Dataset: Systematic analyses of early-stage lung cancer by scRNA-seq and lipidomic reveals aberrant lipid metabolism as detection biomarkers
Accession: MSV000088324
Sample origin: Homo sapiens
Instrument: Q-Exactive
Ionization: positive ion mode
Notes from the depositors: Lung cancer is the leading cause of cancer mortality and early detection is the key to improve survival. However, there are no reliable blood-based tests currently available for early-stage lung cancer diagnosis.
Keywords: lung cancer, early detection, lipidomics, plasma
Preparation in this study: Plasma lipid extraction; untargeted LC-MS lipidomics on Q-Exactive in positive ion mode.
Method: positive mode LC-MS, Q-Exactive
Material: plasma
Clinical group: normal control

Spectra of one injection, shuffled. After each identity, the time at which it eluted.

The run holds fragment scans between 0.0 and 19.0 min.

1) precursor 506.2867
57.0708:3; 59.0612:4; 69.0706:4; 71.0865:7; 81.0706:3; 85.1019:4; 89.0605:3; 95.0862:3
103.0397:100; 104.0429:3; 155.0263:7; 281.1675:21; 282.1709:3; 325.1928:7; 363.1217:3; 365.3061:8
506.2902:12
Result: Likely formula C25H41ClO7 ([M+NH4]+, ion C25H45ClNO7+). Class: Benzene and substituted derivatives. Observed at 4.2 min.
Candidates for C25H41ClO7 [M+NH4]+, with the chance of each: CCCCCCCCCc1ccc(OCCOCCOCCOCCOCC(=O)O)c(Cl)c1 (in silico) 13%; something else 87%
Peaks: m/z 506.2902 C25H45ClNO7+ (precursor); m/z 365.3061 C23H41O3+ (loss of C2H4ClNO4); m/z 325.1928 C19H30ClO2+ (loss of C6H15NO5); m/z 281.1675 C17H26ClO+; m/z 155.0263 C8H8ClO+; m/z 103.0397 C4H7O3+; m/z 85.1019 C6H13+; m/z 71.0865 C5H11+; m/z 69.0706 C5H9+

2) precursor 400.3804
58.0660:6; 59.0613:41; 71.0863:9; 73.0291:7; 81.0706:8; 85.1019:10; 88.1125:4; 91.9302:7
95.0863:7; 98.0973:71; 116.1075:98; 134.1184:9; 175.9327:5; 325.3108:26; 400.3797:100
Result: Likely formula C24H49NO3 ([M+H]+, ion C24H50NO3+). Class: Fatty Acyls. Observed at 5.6 min.
Peaks: m/z 400.3797 C24H50NO3+ (precursor); m/z 325.3108 C21H41O2+ (loss of C3H9NO); m/z 134.1184 C6H16NO2+; m/z 116.1075 C6H14NO+; m/z 98.0973 C6H12N+; m/z 95.0863 C7H11+; m/z 88.1125 C5H14N+; m/z 85.1019 C6H13+; m/z 81.0706 C6H9+; m/z 73.0291 C3H5O2+; m/z 71.0863 C5H11+; m/z 58.0660 C3H8N+

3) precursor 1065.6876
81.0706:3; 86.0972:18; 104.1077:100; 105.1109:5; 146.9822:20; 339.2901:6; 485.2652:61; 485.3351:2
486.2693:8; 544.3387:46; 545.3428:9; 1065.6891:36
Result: Ion formula C52H104N2NaO14P2+; adduct and structure open. Class: Glycerophospholipids. Observed at 4.0 min.
Peaks: m/z 1065.6891 C52H104N2NaO14P2+ (precursor); m/z 104.1077 C5H14NO+; m/z 86.0972 C5H12N+

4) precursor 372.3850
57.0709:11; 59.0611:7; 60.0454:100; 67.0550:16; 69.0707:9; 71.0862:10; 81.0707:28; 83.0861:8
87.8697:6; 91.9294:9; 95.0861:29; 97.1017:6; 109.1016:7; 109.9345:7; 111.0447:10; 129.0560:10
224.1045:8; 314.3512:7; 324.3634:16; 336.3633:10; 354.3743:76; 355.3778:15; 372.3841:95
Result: Likely formula C23H49NO2 ([M+H]+, ion C23H50NO2+). Observed at 7.2 min.
Peaks: m/z 372.3841 C23H50NO2+ (precursor); m/z 354.3743 C23H48NO+ (loss of H2O); m/z 336.3633 C23H46N+ (loss of 2 H2O); m/z 324.3634 C22H46N+ (loss of CH4O2); m/z 109.1016 C8H13+; m/z 97.1017 C7H13+; m/z 95.0861 C7H11+; m/z 83.0861 C6H11+; m/z 81.0707 C6H9+; m/z 71.0862 C5H11+; m/z 69.0707 C5H9+; m/z 67.0550 C5H7+; m/z 60.0454 C2H6NO+; m/z 57.0709 C4H9+

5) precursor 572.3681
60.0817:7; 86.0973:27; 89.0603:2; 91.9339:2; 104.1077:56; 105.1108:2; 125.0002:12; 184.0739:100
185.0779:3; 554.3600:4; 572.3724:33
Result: [M+H]+ of LPC 22:4, C30H54NO7P. Observed at 3.9 min.
Peaks: m/z 572.3724 C30H55NO7P+ (precursor); m/z 554.3600 C30H53NO6P+ (loss of H2O); m/z 125.0002 C2H6O4P+; m/z 104.1077 C5H14NO+; m/z 86.0973 C5H12N+; m/z 60.0817 C3H10N+

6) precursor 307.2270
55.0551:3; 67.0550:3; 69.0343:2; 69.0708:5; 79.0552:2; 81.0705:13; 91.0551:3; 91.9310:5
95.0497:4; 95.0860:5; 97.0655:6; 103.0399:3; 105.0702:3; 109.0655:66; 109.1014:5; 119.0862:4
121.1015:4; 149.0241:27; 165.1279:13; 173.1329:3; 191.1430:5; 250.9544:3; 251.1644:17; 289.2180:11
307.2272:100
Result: Ion formula C19H31O3+; adduct and structure open. Observed at 3.9 min.
Peaks: m/z 307.2272 C19H31O3+ (precursor); m/z 289.2180 C19H29O2+ (loss of H2O); m/z 251.1644 C15H23O3+ (loss of C4H8); m/z 191.1430 C13H19O+ (loss of C6H12O2); m/z 173.1329 C13H17+ (loss of C6H14O3); m/z 165.1279 C11H17O+ (loss of C8H14O2); m/z 121.1015 C9H13+ (loss of C10H18O3); m/z 119.0862 C9H11+ (loss of C10H20O3); m/z 109.1014 C8H13+ (loss of C11H18O3); m/z 109.0655 C7H9O+ (loss of C12H22O2); m/z 105.0702 C8H9+; m/z 103.0399 C4H7O3+; m/z 97.0655 C6H9O+; m/z 95.0860 C7H11+; m/z 95.0497 C6H7O+; m/z 91.0551 C7H7+; m/z 81.0705 C6H9+; m/z 69.0708 C5H9+; m/z 67.0550 C5H7+; m/z 55.0551 C4H7+

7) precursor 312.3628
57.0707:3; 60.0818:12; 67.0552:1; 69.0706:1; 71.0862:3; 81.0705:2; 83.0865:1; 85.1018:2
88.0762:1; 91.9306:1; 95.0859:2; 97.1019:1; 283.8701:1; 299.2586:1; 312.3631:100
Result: Ion formula C21H46N+; adduct and structure open. Observed at 4.8 min.
Candidates for C21H46N [M]+, with the chance of each: trimethyl(octadecyl)azanium, CCCCCCCCCCCCCCCCCC[N+](C)(C)C 33%; something else 67%
Peaks: m/z 312.3631 C21H46N+ (precursor); m/z 97.1019 C7H13+; m/z 85.1018 C6H13+; m/z 83.0865 C6H11+; m/z 71.0862 C5H11+; m/z 69.0706 C5H9+; m/z 60.0818 C3H10N+; m/z 57.0707 C4H9+

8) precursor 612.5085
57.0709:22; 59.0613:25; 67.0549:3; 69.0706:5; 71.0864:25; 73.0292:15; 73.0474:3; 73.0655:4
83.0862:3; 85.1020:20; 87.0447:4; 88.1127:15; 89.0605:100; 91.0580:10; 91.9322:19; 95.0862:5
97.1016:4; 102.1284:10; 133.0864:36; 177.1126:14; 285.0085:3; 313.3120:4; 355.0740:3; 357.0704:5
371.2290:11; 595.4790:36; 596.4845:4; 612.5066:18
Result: Likely formula C32H66O9 ([M+NH4]+, ion C32H70NO9+). Class: Organooxygen compounds. Observed at 6.0 min.
Candidates for C32H66O9 [M+NH4]+, with the chance of each: CCCCCCCCCCCCCCCCOCCOCCOCCOCCOCCOCCOCCOCCO 49%; something else 51%
Peaks: m/z 612.5066 C32H70NO9+ (precursor); m/z 595.4790 C32H67O9+ (loss of NH3); m/z 371.2290 C16H35O9+; m/z 313.3120 C20H41O2+; m/z 97.1016 C7H13+; m/z 95.0862 C7H11+; m/z 87.0447 C4H7O2+; m/z 85.1020 C6H13+; m/z 73.0655 C4H9O+; m/z 73.0292 C3H5O2+; m/z 71.0864 C5H11+; m/z 69.0706 C5H9+; m/z 57.0709 C4H9+

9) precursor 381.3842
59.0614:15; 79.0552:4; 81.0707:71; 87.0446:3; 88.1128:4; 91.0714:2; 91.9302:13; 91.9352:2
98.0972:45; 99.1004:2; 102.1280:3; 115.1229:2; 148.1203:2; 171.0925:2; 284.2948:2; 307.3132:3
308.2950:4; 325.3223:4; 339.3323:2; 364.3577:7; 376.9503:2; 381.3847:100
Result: Likely formula C24H48N2O ([M+H]+, ion C24H49N2O+). Observed at 5.3 min.
Peaks: m/z 381.3847 C24H49N2O+ (precursor); m/z 364.3577 C24H46NO+ (loss of NH3); m/z 325.3223 C20H41N2O+ (loss of C4H8); m/z 308.2950 C20H38NO+ (loss of C4H11N); m/z 102.1280 C6H16N+; m/z 98.0972 C6H12N+; m/z 88.1128 C5H14N+; m/z 81.0707 C6H9+; m/z 79.0552 C6H7+; m/z 59.0614 C2H7N2+

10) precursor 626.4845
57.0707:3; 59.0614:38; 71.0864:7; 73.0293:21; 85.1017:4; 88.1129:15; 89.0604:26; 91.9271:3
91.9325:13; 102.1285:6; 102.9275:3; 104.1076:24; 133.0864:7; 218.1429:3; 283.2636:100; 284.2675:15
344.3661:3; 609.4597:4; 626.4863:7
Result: Ion formula C32H68NO10+; adduct and structure open. Class: Fatty Acyls. Observed at 5.1 min.
Peaks: m/z 626.4863 C32H68NO10+ (precursor); m/z 609.4597 C32H65O10+ (loss of NH3); m/z 283.2636 C18H35O2+; m/z 133.0864 C6H13O3+; m/z 89.0604 C4H9O2+; m/z 85.1017 C6H13+; m/z 73.0293 C3H5O2+; m/z 71.0864 C5H11+

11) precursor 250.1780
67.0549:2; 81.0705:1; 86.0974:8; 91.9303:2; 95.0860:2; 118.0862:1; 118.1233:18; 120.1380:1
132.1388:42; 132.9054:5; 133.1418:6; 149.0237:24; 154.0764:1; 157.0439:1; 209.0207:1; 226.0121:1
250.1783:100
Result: Ion formula C13H25NNaO2+; adduct and structure open. This ion alone may not settle the call. Observed at 5.3 min.
Peaks: m/z 250.1783 C13H25NNaO2+ (precursor); m/z 132.1388 C7H18NO+ (loss of C6H7NaO); m/z 118.1233 C6H16NO+ (loss of C7H9NaO); m/z 95.0860 C7H11+ (loss of C6H14NNaO2); m/z 86.0974 C5H12N+ (loss of C8H13NaO2)

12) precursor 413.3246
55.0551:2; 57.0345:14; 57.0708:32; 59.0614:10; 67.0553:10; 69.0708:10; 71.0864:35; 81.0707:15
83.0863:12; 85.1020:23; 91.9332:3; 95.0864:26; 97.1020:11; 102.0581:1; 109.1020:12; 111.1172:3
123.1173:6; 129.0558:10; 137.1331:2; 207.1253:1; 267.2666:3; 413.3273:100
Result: Ion formula C24H45O5+; adduct and structure open. Observed at 6.7 min.
Peaks: m/z 413.3273 C24H45O5+ (precursor); m/z 137.1331 C10H17+; m/z 129.0558 C6H9O3+; m/z 123.1173 C9H15+; m/z 111.1172 C8H15+; m/z 109.1020 C8H13+; m/z 97.1020 C7H13+; m/z 95.0864 C7H11+; m/z 85.1020 C6H13+; m/z 83.0863 C6H11+; m/z 81.0707 C6H9+; m/z 71.0864 C5H11+; m/z 69.0708 C5H9+; m/z 67.0553 C5H7+; m/z 57.0708 C4H9+; m/z 57.0345 C3H5O+; m/z 55.0551 C4H7+

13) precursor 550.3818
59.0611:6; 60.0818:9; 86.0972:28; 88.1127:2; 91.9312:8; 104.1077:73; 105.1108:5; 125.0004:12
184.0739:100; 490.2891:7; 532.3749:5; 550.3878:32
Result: Ion formula C28H57NO7P+; adduct and structure open. Class: Glycerophospholipids. Observed at 5.0 min.
Peaks: m/z 550.3878 C28H57NO7P+ (precursor); m/z 125.0004 C2H6O4P+; m/z 104.1077 C5H14NO+; m/z 86.0972 C5H12N+; m/z 60.0818 C3H10N+

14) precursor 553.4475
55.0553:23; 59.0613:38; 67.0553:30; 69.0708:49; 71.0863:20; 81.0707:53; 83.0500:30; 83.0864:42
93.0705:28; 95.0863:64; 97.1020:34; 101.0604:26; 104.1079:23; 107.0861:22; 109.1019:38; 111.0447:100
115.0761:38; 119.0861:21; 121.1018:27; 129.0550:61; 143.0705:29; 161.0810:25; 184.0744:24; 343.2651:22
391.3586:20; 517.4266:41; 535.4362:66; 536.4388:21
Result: Formula only (level 4): C33H60O6, [M+H]+. Observed at 6.8 min.
Peaks: m/z 535.4362 C33H59O5+ (loss of H2O); m/z 517.4266 C33H57O4+ (loss of 2 H2O); m/z 391.3586 C26H47O2+ (loss of C7H14O4); m/z 161.0810 C7H13O4+; m/z 143.0705 C7H11O3+; m/z 129.0550 C6H9O3+; m/z 121.1018 C9H13+; m/z 119.0861 C9H11+; m/z 115.0761 C6H11O2+; m/z 111.0447 C6H7O2+; m/z 109.1019 C8H13+; m/z 107.0861 C8H11+; m/z 101.0604 C5H9O2+; m/z 97.1020 C7H13+; m/z 95.0863 C7H11+; m/z 93.0705 C7H9+; m/z 83.0864 C6H11+; m/z 83.0500 C5H7O+; m/z 81.0707 C6H9+; m/z 71.0863 C5H11+; m/z 69.0708 C5H9+; m/z 67.0553 C5H7+; m/z 55.0553 C4H7+

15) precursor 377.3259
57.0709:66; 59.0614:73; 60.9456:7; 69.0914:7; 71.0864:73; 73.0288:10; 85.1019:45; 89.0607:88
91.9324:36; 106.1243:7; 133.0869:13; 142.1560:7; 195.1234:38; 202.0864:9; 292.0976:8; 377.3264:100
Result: Likely formula C21H44O5 ([M+H]+, ion C21H45O5+). Class: Organooxygen compounds. Observed at 4.0 min.
Candidates for C21H44O5 [M+H]+, with the chance of each: 2-[2-[2-(2-tridecoxyethoxy)ethoxy]ethoxy]ethanol, CCCCCCCCCCCCCOCCOCCOCCOCCO 48%; something else 52%
Peaks: m/z 377.3264 C21H45O5+ (precursor); m/z 195.1234 C8H19O5+ (loss of C13H26); m/z 85.1019 C6H13+; m/z 73.0288 C3H5O2+; m/z 71.0864 C5H11+; m/z 57.0709 C4H9+

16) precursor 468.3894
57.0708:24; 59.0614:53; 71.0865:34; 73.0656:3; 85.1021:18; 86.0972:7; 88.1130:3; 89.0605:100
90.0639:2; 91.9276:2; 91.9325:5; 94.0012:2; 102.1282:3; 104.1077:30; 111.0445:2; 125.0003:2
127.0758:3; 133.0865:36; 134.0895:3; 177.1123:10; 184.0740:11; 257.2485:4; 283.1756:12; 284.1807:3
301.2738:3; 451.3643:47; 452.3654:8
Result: Ion formula C24H54NO7+; adduct and structure open. Class: Organooxygen compounds. Observed at 4.0 min.
Peaks: m/z 451.3643 C24H51O7+ (loss of NH3); m/z 283.1756 C12H27O7+ (loss of C12H27N); m/z 257.2485 C16H33O2+; m/z 85.1021 C6H13+; m/z 71.0865 C5H11+; m/z 57.0708 C4H9+

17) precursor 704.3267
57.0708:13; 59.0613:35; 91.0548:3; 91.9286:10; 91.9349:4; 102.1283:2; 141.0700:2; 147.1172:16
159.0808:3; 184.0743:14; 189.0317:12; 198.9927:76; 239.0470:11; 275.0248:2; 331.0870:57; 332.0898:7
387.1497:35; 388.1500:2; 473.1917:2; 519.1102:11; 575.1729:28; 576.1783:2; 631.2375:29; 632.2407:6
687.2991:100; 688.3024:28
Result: Precursor ion composition C38H44F2N5O6+; no structure assigned. Observed at 5.6 min.
Peaks: m/z 687.2991 C38H41F2N4O6+ (loss of NH3); m/z 631.2375 C34H33F2N4O6+ (loss of C4H11N); m/z 575.1729 C30H25F2N4O6+ (loss of C8H19N); m/z 519.1102 C26H17F2N4O6+ (loss of C12H27N); m/z 147.1172 C11H15+; m/z 59.0613 C2H7N2+; m/z 57.0708 C4H9+

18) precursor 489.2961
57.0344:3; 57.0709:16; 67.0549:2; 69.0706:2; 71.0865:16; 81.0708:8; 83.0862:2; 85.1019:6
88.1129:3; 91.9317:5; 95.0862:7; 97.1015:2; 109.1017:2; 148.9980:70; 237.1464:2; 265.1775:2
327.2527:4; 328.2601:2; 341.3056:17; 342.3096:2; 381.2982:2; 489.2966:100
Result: Likely formula C23H47O7P ([M+Na]+, ion C23H47NaO7P+). Observed at 6.6 min.
Candidates for C23H47O7P [M+Na]+, with the chance of each: CCCCCCCCCCCCCCCCCC(=O)OCC(O)COP(=O)(OC)OC (in silico) 13%; CCCCCCCCCCCCCCCCCC(=O)OCC(O)COP(=O)(O)OCC (in silico) 7%; something else 80%
Peaks: m/z 489.2966 C23H47NaO7P+ (precursor); m/z 341.3056 C21H41O3+ (loss of C2H6NaO4P); m/z 148.9980 C2H7NaO4P+; m/z 95.0862 C7H11+; m/z 85.1019 C6H13+; m/z 81.0708 C6H9+; m/z 71.0865 C5H11+; m/z 57.0709 C4H9+

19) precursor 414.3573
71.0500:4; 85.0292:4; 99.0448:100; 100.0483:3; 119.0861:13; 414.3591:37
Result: Ion formula C24H48NO4+; adduct and structure open. Observed at 4.2 min.
Peaks: m/z 414.3591 C24H48NO4+ (precursor); m/z 119.0861 C9H11+; m/z 99.0448 C5H7O2+; m/z 85.0292 C4H5O2+

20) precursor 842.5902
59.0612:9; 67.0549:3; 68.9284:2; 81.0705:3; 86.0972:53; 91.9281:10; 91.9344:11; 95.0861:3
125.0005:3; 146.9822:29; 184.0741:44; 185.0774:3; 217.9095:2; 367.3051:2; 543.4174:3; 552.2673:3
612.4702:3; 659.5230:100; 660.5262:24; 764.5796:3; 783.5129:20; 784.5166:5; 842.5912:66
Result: Ion C44H86NNaO10P+; neutral C44H86NO10P, RDBE 3; structure open. Observed at 6.5 min.
Peaks: m/z 842.5912 C44H86NNaO10P+ (precursor); m/z 146.9822 C2H5NaO4P+; m/z 86.0972 C5H12N+

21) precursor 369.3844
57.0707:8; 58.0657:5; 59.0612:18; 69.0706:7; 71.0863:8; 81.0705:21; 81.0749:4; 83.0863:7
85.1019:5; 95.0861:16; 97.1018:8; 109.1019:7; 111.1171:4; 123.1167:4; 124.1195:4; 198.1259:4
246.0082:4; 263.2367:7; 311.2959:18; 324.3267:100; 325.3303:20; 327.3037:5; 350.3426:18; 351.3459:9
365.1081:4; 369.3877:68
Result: Likely formula C23H48N2O ([M+H]+, ion C23H49N2O+). Observed at 5.2 min.
Candidates for C23H48N2O [M+H]+, with the chance of each: Stearamidopropyl dimethylamine, CCCCCCCCCCCCCCCCCC(=O)NCCCN(C)C 46%; N-[3-(dimethylamino)propyl]-16-methylheptadecanamide, CC(C)CCCCCCCCCCCCCCC(=O)NCCCN(C)C 34%; something else 20%
Peaks: m/z 369.3877 C23H49N2O+ (precursor); m/z 324.3267 C21H42NO+ (loss of C2H7N); m/z 123.1167 C9H15+; m/z 109.1019 C8H13+; m/z 97.1018 C7H13+; m/z 95.0861 C7H11+; m/z 85.1019 C6H13+; m/z 83.0863 C6H11+; m/z 81.0705 C6H9+; m/z 71.0863 C5H11+; m/z 69.0706 C5H9+; m/z 59.0612 C2H7N2+; m/z 58.0657 C3H8N+; m/z 57.0707 C4H9+
